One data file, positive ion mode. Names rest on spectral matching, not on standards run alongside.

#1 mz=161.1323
> 40 %: 119.086 [C9H11+ (loss of C3H6)] / 161.132 [C12H17+ (precursor)]
10–40 %: 105.070 [C8H9+ (loss of C4H8)] / 133.101 [C10H13+ (loss of C2H4)] / 138.034
≤ 10 %: 55.055 [C4H7+] / 119.957 / 120.024 / 130.065 / 143.019
Assignment: Ion formula C12H17+; adduct and structure open. Retention 8.3 min.
Chance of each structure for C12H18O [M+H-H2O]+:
1-ethenyl-2-methyl-5-prop-1-en-2-ylcyclohex-2-en-1-ol, C=CC1(O)CC(C(=C)C)CC=C1C: 0.12
CC1(C)C2CC=C(C3(O)CC3)C1C2: 0.12
2-ethenyl-6-ethylidenebicyclo[2.2.2]octan-2-ol, C=CC1(O)CC2CCC1C(=CC)C2: 0.06
3-(6,6-dimethyl-2-bicyclo[3.1.1]hept-2-enyl)prop-2-en-1-ol, CC1(C)C2CC=C(C=CCO)C1C2: 0.04
not listed: 0.66

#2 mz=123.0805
> 40 %: 70.013 / 79.018 [C5H3O+ (loss of C3H8)]
10–40 %: 56.965 / 61.008 / 67.055 [C5H7+ (loss of C3H4O)] / 81.070 [C6H9+ (loss of C2H2O)] / 82.014 / 95.086 [C7H11+ (loss of CO)] / 100.025 / 123.081 [C8H11O+ (precursor)]
Assignment: Ion C8H11O+, likely [M+H]+ of C8H10O; structure open. Retention 8.3 min.

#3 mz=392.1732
> 40 %: 392.173 [C17H30NO7S+ (precursor)]
10–40 %: 132.011 [C4H6NO2S+] / 174.022 [C6H8NO3S+] / 192.033 [C6H10NO4S+] / 314.142 [C15H24NO4S+ (loss of C2H6O3)] / 328.158 [C16H26NO4S+ (loss of CH2O2 + H2O)] / 356.152 [C17H26NO5S+ (loss of 2 H2O)] / 374.163 [C17H28NO6S+ (loss of H2O)]
≤ 10 %: 147.117 [C11H15+] / 310.147 [C16H24NO3S+ (loss of CH6O4)]
Assignment: Ion formula C17H30NO7S+; adduct and structure open. Likely class: Carboxylic acids and derivatives. Retention 8.3 min.

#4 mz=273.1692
> 40 %: 71.050 [C4H7O+] / 109.065 [C7H9O+] / 123.081 [C8H11O+] / 219.138 [C14H19O2+ (loss of 3 H2O)] / 237.149 [C14H21O3+ (loss of 2 H2O)]
10–40 %: 67.055 [C5H7+] / 81.070 [C6H9+] / 85.065 [C5H9O+] / 201.128 [C14H17O+ (loss of H8O4)] / 249.926
Assignment: Best ion formula, uncertain: C14H25O5+. Retention 8.4 min.

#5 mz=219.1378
> 40 %: 159.117 [C12H15+ (loss of C2H4O2)] / 219.138 [C14H19O2+ (precursor)]
10–40 %: 119.086 [C9H11+] / 131.086 [C10H11+ (loss of C4H8O2)] / 157.101 [C12H13+ (loss of C2H6O2)] / 173.132 [C13H17+ (loss of CH2O2)] / 176.972 / 177.975 / 183.117 [C14H15+ (loss of 2 H2O)] / 201.128 [C14H17O+ (loss of H2O)]
Assignment: Ion formula C14H19O2+; adduct and structure open. Co-elutes with scan 4, which gives this ion as a fragment: possibly formed in the source. Retention 8.4 min.

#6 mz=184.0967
> 40 %: 76.040 [C2H6NO2+] / 81.070 [C6H9+] / 138.091 [C8H12NO+ (loss of CH2O2)]
10–40 %: 109.065 [C7H9O+ (loss of C2H5NO2)] / 184.097 [C9H14NO3+ (precursor)]
≤ 10 %: 79.055 [C6H7+] / 113.964 / 141.983 / 143.054 / 166.086 [C9H12NO2+ (loss of H2O)]
Assignment: Ion C9H14NO3+, likely [M+H]+ of C9H13NO3; structure open. Retention 8.5 min.
Chance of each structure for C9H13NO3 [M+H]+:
3,4,5,6-Tetrahydrohippuric acid, O=C(O)C=NC(=O)C1CCCCC1: 0.12
2-(hept-6-ynoylamino)acetic acid, C#CCCCCC(=O)NCC(=O)O (in silico): 0.04
not listed: 0.84

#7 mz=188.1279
> 40 %: 100.076 [C5H10NO+ (loss of C4H8O2)]
10–40 %: 101.060 [C5H9O2+ (loss of C4H9NO)] / 102.034 / 132.102 [C6H14NO2+ (loss of C3H4O)]
≤ 10 %: 57.071 [C4H9+] / 81.071 [C6H9+] / 97.992 / 109.065 [C7H9O+ (loss of C2H9NO2)] / 164.992 / 188.129 [C9H18NO3+ (precursor)]
Assignment: Ion formula C9H18NO3+; adduct and structure open. Retention 8.5 min.

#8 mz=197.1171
> 40 %: 135.117 [C10H15+ (loss of CH2O3)] / 179.107 [C11H15O2+ (loss of H2O)] / 197.117 [C11H17O3+ (precursor)]
10–40 %: 107.086 [C8H11+ (loss of C3H6O3)] / 133.101 [C10H13+ (loss of CH2O2 + H2O)] / 161.096 [C11H13O+ (loss of 2 H2O)]
≤ 10 %: 113.964 / 132.958 / 151.112 [C10H15O+ (loss of CH2O2)] / 155.974
Assignment: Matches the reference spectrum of Loliolide. Formula C11H16O3, ion [M+H]+, structure CC1(C)CC(O)CC2(C)OC(=O)C=C12. Retention 8.6 min.

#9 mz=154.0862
> 40 %: 95.050 [C6H7O+ (loss of C2H5NO)] / 122.060 [C7H8NO+ (loss of CH4O)] / 126.092 [C7H12NO+ (loss of CO)] / 154.086 [C8H12NO2+ (precursor)]
10–40 %: 67.055 [C5H7+ (loss of C3H5NO2)] / 90.001 / 94.066 [C6H8N+ (loss of C2H4O2)] / 109.065 [C7H9O+ (loss of CH3NO)] / 112.967 / 127.076 [C7H11O2+ (loss of HCN)]
Assignment: Ion formula C8H12NO2+; adduct and structure open. Retention 8.6 min.

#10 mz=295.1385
> 40 %: 71.086 [C5H11+] / 99.081 [C6H11O+]
10–40 %: 85.029 [C4H5O2+] / 97.029 [C5H5O2+] / 115.039 [C5H7O3+] / 133.050 [C5H9O4+] / 259.117 / 277.128
≤ 10 %: 73.029 [C3H5O2+] / 125.023 [C6H5O3+]
Assignment: Ion C12H23O8+, likely [M+H]+ of C12H22O8; structure open. Retention 8.6 min.

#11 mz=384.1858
> 40 %: 99.081 [C6H11O+] / 173.117 [C9H17O3+] / 191.128 [C9H19O4+]
10–40 %: 71.086 [C5H11+] / 141.018 [C6H5O4+]
≤ 10 %: 59.975 / 122.878 / 137.083 / 217.101 / 338.088
Assignment: Ion C15H30NO10+, likely [M+NH4]+ of C15H26O10; structure open. Retention 8.7 min.

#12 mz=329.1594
> 40 %: 83.050 [C5H7O+]
10–40 %: 55.055 [C4H7+] / 57.071 [C4H9+] / 85.065 [C5H9O+] / 127.039 [C6H7O3+] / 264.873
≤ 10 %: 69.034 [C4H5O+] / 162.156 / 262.900 / 264.905
Assignment: Ion formula C16H25O7+; adduct and structure open. Retention 8.7 min.

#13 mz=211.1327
> 40 %: 211.133 [C12H19O3+ (precursor)]
10–40 %: 81.070 [C6H9+] / 97.065 [C6H9O+] / 105.070 [C8H9+] / 143.070 [C7H11O3+ (loss of C5H8)] / 147.117 [C11H15+ (loss of CH2O2 + H2O)] / 157.101 [C12H13+ (loss of 3 H2O)] / 175.112 [C12H15O+ (loss of 2 H2O)] / 193.122 [C12H17O2+ (loss of H2O)] / 194.065
Assignment: Ion formula C12H19O3+; adduct and structure open. Retention 8.8 min.

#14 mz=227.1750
> 40 %: 114.092 [C6H12NO+] / 131.118 [C6H15N2O+ (loss of C6H8O)] / 227.176 [C12H23N2O2+ (precursor)]
10–40 %: 69.071 [C5H9+] / 72.081 [C4H10N+] / 168.138 [C10H18NO+ (loss of C2H5NO)] / 185.164 [C10H21N2O+ (loss of C2H2O)] / 208.944
≤ 10 %: 95.086 [C7H11+] / 191.143
Assignment: Ion formula C12H23N2O2+; adduct and structure open. Retention 8.8 min.

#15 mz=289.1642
> 40 %: 217.122 [C14H17O2+ (loss of H8O4)] / 235.133 [C14H19O3+ (loss of 3 H2O)] / 253.144 [C14H21O4+ (loss of 2 H2O)]
10–40 %: 95.086 [C7H11+] / 121.065 [C8H9O+] / 175.112 [C12H15O+] / 193.122 [C12H17O2+ (loss of C2H8O4)] / 199.112 [C14H15O+ (loss of H10O5)] / 211.133 [C12H19O3+ (loss of C2H6O3)] / 237.908
Assignment: Ion C14H25O6+, likely [M+H]+ of C14H24O6; structure open. Retention 8.8 min.
Chance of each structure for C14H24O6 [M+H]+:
3,10-dihydroxy-4,9-dimethyldodec-6-enedioic acid, CC(CC=CCC(C)C(O)CC(=O)O)C(O)CC(=O)O: 0.15
not listed: 0.85

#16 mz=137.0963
> 40 %: 137.096 [C9H13O+ (precursor)]
10–40 %: 109.101 [C8H13+ (loss of CO)] / 122.073 [C8H10O+•]
≤ 10 %: 67.055 [C5H7+ (loss of C4H6O)] / 82.051 / 83.098 / 95.086 [C7H11+ (loss of C2H2O)] / 119.086 [C9H11+ (loss of H2O)] / 128.951 / 134.837
Assignment: Ion formula C9H13O+; adduct and structure open. Retention 8.9 min.

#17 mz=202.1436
> 40 %: 184.133 [C10H18NO2+ (loss of H2O)]
10–40 %: 121.101 [C9H13+ (loss of CH7NO3)] / 128.951 / 139.112 [C9H15O+ (loss of CH5NO2)] / 146.961 / 156.138 [C9H18NO+ (loss of CH2O2)] / 158.961 / 166.123 [C10H16NO+ (loss of 2 H2O)]
≤ 10 %: 86.061 [C4H8NO+] / 138.127 [C9H16N+ (loss of CH2O2 + H2O)]
Assignment: Ion C10H20NO3+, likely [M+H]+ of C10H19NO3; structure open. Retention 8.9 min.
Chance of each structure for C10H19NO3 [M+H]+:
10-amino-10-oxodecanoic acid, NC(=O)CCCCCCCCC(=O)O: 0.46
not listed: 0.54

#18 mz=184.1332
> 40 %: 121.101 [C9H13+ (loss of CH5NO2)] / 138.128 [C9H16N+ (loss of CH2O2)] / 139.112 [C9H15O+ (loss of CH3NO)] / 184.133 [C10H18NO2+ (precursor)]
10–40 %: 69.071 [C5H9+] / 81.070 [C6H9+] / 93.070 [C7H9+ (loss of C3H9NO2)] / 97.102 [C7H13+ (loss of C3H5NO2)] / 149.096 [C10H13O+ (loss of H2O + NH3)] / 156.138 [C9H18NO+ (loss of CO)]
Assignment: Ion formula C10H18NO2+; adduct and structure open. Co-elutes with scan 17, which gives this ion as a fragment: possibly formed in the source. Retention 8.9 min.

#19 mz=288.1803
> 40 %: 76.040 [C2H6NO2+] / 135.117 [C10H15+] / 153.127 [C10H17O+] / 177.127 [C12H17O+] / 270.170 [C14H24NO4+ (loss of H2O)] / 288.181 [C14H26NO5+ (precursor)]
10–40 %: 93.070 [C7H9+] / 149.133 [C11H17+] / 195.138 [C12H19O2+ (loss of C2H7NO3)] / 252.159 [C14H22NO3+ (loss of 2 H2O)]
Assignment: Ion C14H26NO5+, likely [M+H]+ of C14H25NO5; structure open. Likely class: Carboxylic acids and derivatives. Retention 9.0 min.

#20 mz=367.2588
> 40 %: 367.259 [C20H35N2O4+ (precursor)]
10–40 %: 262.217 [C17H28NO+] / 280.227 [C17H30NO2+ (loss of C3H5NO2)] / 349.249 [C20H33N2O3+ (loss of H2O)]
≤ 10 %: 67.055 [C5H7+] / 81.071 [C6H9+] / 319.237 / 331.236 / 343.880 / 348.956
Assignment: Ion formula C20H35N2O4+; adduct and structure open. Retention 9.0 min.
Chance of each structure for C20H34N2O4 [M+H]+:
CCCCCCC1CCC2(NC(=O)NC2=O)C1CCCCCCC(=O)O: 0.34
not listed: 0.66

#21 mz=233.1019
> 40 %: 97.029 [C5H5O2+] / 109.029 [C6H5O2+]
10–40 %: 71.050 [C4H7O+] / 99.044 [C5H7O2+] / 127.039 [C6H7O3+] / 145.050 [C6H9O4+ (loss of C4H8O2)] / 161.133 / 191.941 / 194.941 / 209.951
Assignment: Ion formula C10H17O6+; adduct and structure open. Retention 9.0 min.

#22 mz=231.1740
> 40 %: 213.164 [C16H21+ (loss of H2O)] / 231.174 [C16H23O+ (precursor)]
10–40 %: 71.086 [C5H11+] / 81.071 [C6H9+] / 95.086 [C7H11+] / 99.081 [C6H11O+] / 107.086 [C8H11+] / 157.101 [C12H13+ (loss of C4H10O)] / 171.117 [C13H15+ (loss of C3H8O)] / 173.133 [C13H17+ (loss of C3H6O)]
Assignment: Ion formula C16H23O+; adduct and structure open. Retention 9.0 min.

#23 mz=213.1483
> 40 %: 67.055 [C5H7+] / 81.070 [C6H9+] / 93.070 [C7H9+] / 107.086 [C8H11+] / 133.101 [C10H13+ (loss of C2H8O3)] / 135.117 [C10H15+ (loss of C2H6O3)] / 149.132 [C11H17+ (loss of CH2O2 + H2O)] / 157.101 / 167.107 [C10H15O2+ (loss of C2H6O)] / 171.117
Assignment: Ion formula C12H21O3+; adduct and structure open. Retention 9.1 min.

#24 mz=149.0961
> 40 %: 149.096 [C10H13O+ (precursor)]
10–40 %: 55.019 [C3H3O+ (loss of C7H10)] / 93.070 [C7H9+ (loss of C3H4O)] / 107.086 [C8H11+ (loss of C2H2O)] / 121.101 [C9H13+ (loss of CO)]
≤ 10 %: 79.055 [C6H7+ (loss of C4H6O)] / 91.055 [C7H7+ (loss of C3H6O)] / 121.028 / 130.967 / 131.086 [C10H11+ (loss of H2O)]
Assignment: Ion formula C10H13O+; adduct and structure open. Retention 9.1 min.

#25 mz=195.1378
> 40 %: 81.070 [C6H9+] / 93.070 [C7H9+] / 95.086 [C7H11+] / 109.959 / 112.967 / 135.117 [C10H15+ (loss of C2H4O2)] / 149.133 [C11H17+ (loss of CH2O2)] / 177.091 / 177.127 [C12H17O+ (loss of H2O)] / 195.138 [C12H19O2+ (precursor)]
Assignment: Ion formula C12H19O2+; adduct and structure open. Retention 9.1 min.

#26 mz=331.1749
> 40 %: 71.086 [C5H11+] / 99.081 [C6H11O+] / 127.039 [C6H7O3+]
10–40 %: 57.071 [C4H9+] / 69.034 [C4H5O+] / 71.050 [C4H7O+] / 85.065 [C5H9O+] / 109.029 [C6H5O2+] / 197.081 [C10H13O4+] / 217.194
Assignment: Ion formula C16H27O7+; adduct and structure open. Retention 9.2 min.

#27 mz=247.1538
> 40 %: 147.117 [C11H15+] / 229.144 [C12H21O4+ (loss of H2O)]
10–40 %: 81.070 [C6H9+] / 123.117 [C9H15+] / 165.127 [C11H17O+ (loss of CH6O4)] / 175.112 [C12H15O+ (loss of H8O4)] / 193.122 [C12H17O2+ (loss of 3 H2O)]
≤ 10 %: 121.102 [C9H13+] / 157.101 [C12H13+ (loss of H10O5)] / 211.133 [C12H19O3+ (loss of 2 H2O)]
Assignment: Ion C12H23O5+, likely [M+H]+ of C12H22O5; structure open. Retention 9.2 min.
Chance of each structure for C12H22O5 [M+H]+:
3-hydroxydodecanedioic acid, O=C(O)CCCCCCCCC(O)CC(=O)O: 0.30
6-hydroxydodecanedioic acid, O=C(O)CCCCCC(O)CCCCC(=O)O: 0.08
5-hydroxydodecanedioic acid, O=C(O)CCCCCCC(O)CCCC(=O)O: 0.05
not listed: 0.57

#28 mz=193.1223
> 40 %: 147.117 [C11H15+ (loss of CH2O2)] / 157.101 [C12H13+ (loss of 2 H2O)] / 175.112 [C12H15O+ (loss of H2O)] / 193.122 [C12H17O2+ (precursor)]
10–40 %: 91.055 [C7H7+] / 93.071 [C7H9+] / 107.960 / 119.086 [C9H11+ (loss of C3H6O2)] / 129.020 / 133.101 [C10H13+ (loss of C2H4O2)]
Assignment: Ion formula C12H17O2+; adduct and structure open. May be an in-source fragment of scan 27. Retention 9.2 min.

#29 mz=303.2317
> 40 %: 81.070 [C6H9+] / 135.117 [C10H15+] / 175.148 [C13H19+] / 285.222 [C20H29O+ (loss of H2O)] / 303.232 [C20H31O2+ (precursor)]
10–40 %: 95.086 [C7H11+] / 105.070 [C8H9+] / 147.117 [C11H15+] / 159.117 [C12H15+] / 267.211 [C20H27+ (loss of 2 H2O)]
Assignment: Ion formula C20H31O2+; adduct and structure open. Retention 9.2 min.

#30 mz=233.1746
> 40 %: 95.086 [C7H11+] / 161.133 [C12H17+ (loss of H8O4)] / 179.143 [C12H19O+ (loss of 3 H2O)] / 197.154 [C12H21O2+ (loss of 2 H2O)]
10–40 %: 81.070 [C6H9+] / 97.065 [C6H9O+] / 119.086 [C9H11+] / 137.132 [C10H17+ (loss of C2H8O4)] / 194.941 / 215.143
Assignment: Ion C12H25O4+, likely [M+H]+ of C12H24O4; structure open. Retention 9.2 min.
Chance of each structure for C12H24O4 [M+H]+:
11,12-dihydroxydodecanoic acid, O=C(O)CCCCCCCCCC(O)CO: 0.04
O=C(O)CCCCC(O)CCCCCCO (in silico): 0.03
O=C(O)CCCCCC(O)CCCCCO (in silico): 0.03
not listed: 0.90

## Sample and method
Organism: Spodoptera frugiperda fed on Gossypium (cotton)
Acquired on: Q Exactive
Preparation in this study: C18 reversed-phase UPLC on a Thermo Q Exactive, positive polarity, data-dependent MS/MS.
Material: larval faeces
Method: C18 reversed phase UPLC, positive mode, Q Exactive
Project: Massive Cotton pos gutcontent faeces
